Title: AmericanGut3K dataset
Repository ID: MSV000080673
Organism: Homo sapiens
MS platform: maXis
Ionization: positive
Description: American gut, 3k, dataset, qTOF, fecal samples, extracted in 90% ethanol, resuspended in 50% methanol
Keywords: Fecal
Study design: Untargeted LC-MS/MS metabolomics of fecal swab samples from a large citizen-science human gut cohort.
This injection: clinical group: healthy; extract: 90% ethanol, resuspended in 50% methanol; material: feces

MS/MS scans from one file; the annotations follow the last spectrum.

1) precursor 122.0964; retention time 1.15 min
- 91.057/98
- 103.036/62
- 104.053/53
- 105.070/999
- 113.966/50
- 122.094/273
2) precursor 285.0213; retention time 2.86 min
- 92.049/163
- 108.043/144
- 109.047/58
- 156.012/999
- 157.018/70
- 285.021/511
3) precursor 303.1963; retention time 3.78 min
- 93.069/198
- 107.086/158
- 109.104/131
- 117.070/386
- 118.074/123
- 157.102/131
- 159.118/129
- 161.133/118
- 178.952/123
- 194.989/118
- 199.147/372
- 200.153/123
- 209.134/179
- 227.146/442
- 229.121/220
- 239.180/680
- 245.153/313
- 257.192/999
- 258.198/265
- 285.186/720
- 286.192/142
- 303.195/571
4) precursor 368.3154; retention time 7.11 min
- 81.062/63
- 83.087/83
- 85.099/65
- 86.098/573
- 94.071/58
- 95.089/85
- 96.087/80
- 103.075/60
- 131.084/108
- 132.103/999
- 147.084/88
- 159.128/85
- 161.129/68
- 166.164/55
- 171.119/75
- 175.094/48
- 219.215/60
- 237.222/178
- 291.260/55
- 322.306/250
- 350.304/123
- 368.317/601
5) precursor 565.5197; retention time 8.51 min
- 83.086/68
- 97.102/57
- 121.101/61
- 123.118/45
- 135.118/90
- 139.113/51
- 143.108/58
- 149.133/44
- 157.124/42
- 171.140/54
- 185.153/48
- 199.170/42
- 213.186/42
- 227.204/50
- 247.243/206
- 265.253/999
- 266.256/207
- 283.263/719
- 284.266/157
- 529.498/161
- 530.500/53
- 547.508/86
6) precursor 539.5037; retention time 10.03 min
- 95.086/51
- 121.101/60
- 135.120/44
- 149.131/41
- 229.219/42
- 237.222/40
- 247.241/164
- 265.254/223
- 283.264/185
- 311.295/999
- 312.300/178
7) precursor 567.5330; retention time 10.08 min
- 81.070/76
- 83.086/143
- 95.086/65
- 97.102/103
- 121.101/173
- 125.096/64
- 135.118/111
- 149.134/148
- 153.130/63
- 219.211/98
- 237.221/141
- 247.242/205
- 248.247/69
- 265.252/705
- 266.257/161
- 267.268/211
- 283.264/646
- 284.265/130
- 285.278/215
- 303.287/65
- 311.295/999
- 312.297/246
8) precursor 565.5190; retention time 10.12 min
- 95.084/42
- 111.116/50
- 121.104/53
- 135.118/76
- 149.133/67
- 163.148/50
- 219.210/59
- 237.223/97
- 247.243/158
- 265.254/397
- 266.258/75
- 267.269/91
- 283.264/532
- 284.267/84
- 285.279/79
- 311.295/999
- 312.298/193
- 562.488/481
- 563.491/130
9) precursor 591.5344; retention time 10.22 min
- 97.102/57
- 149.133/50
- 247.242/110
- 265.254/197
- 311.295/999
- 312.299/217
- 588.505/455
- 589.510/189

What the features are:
1 (122.0964): Composition C8H12N+; not identified further. Confidence 1.00.
Peak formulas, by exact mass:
m/z 105.070 C8H9+ loss of NH3
2 (285.0213): Composition C10H10ClN4O2S+; not identified further. Confidence 1.00.
Peak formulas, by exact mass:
m/z 92.049 C6H6N+
m/z 108.043 C4H4N4+•
m/z 156.012 C6H6NO2S+
m/z 285.021 C10H10ClN4O2S+ (precursor)
3 (303.1963): Composition C19H27O3+; not identified further. Confidence 1.00.
Peak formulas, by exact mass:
m/z 107.086 C8H11+
m/z 117.070 C9H9+
m/z 157.102 C12H13+
m/z 159.118 C12H15+
m/z 161.133 C12H17+
m/z 209.134 C16H17+ loss of C3H10O3
m/z 239.180 C18H23+ loss of CH2O2 + H2O
m/z 257.192 C18H25O+ loss of CH2O2
m/z 285.186 C19H25O2+ loss of H2O
m/z 303.195 C19H27O3+ (precursor)
4 (368.3154): C22H42NO3+; most likely C22H41NO3 as [M+H]+. No structure assigned. Class: Carboxylic acids and derivatives. Confidence 0.91.
Peak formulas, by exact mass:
m/z 83.087 C6H11+
m/z 103.075 C5H11O2+
m/z 132.103 C6H14NO2+
m/z 237.222 C16H29O+
m/z 368.317 C22H42NO3+ (precursor)
5 (565.5197): Composition C36H69O4+; not identified further. Class: Fatty Acyls. Confidence 1.00.
Peak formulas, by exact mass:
m/z 83.086 C6H11+
m/z 97.102 C7H13+
m/z 121.101 C9H13+
m/z 123.118 C9H15+
m/z 135.118 C10H15+
m/z 139.113 C9H15O+
m/z 143.108 C8H15O2+
m/z 149.133 C11H17+
m/z 199.170 C12H23O2+
m/z 213.186 C13H25O2+
m/z 247.243 C18H31+
m/z 265.253 C18H33O+
m/z 283.263 C18H35O2+
m/z 529.498 C36H65O2+ loss of 2 H2O
m/z 547.508 C36H67O3+ loss of H2O
6 (539.5037): Composition C34H67O4+; not identified further. Class: Fatty Acyls.
Peak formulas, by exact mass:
m/z 95.086 C7H11+
m/z 121.101 C9H13+
m/z 237.222 C16H29O+
m/z 265.254 C18H33O+
m/z 283.264 C18H35O2+
m/z 311.295 C20H39O2+
7 (567.5330): Composition C36H71O4+; not identified further. Class: Fatty Acyls. Confidence 1.00.
Peak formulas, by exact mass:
m/z 81.070 C6H9+
m/z 83.086 C6H11+
m/z 95.086 C7H11+
m/z 97.102 C7H13+
m/z 121.101 C9H13+
m/z 125.096 C8H13O+
m/z 135.118 C10H15+
m/z 149.134 C11H17+
m/z 219.211 C16H27+
m/z 237.221 C16H29O+
m/z 247.242 C18H31+
m/z 265.252 C18H33O+
m/z 283.264 C18H35O2+
m/z 311.295 C20H39O2+
8 (565.5190): Composition C36H69O4+; not identified further.
Peak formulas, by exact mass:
m/z 111.116 C8H15+
m/z 149.133 C11H17+
m/z 163.148 C12H19+
m/z 219.210 C16H27+
m/z 237.223 C16H29O+
m/z 247.243 C18H31+
m/z 265.254 C18H33O+
m/z 267.269 C18H35O+
m/z 283.264 C18H35O2+
m/z 285.279 C18H37O2+
m/z 311.295 C20H39O2+
9 (591.5344): Composition C38H71O4+; not identified further. Confidence 0.94.
Peak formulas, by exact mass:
m/z 97.102 C7H13+
m/z 149.133 C11H17+
m/z 247.242 C18H31+
m/z 265.254 C18H33O+
m/z 311.295 C20H39O2+
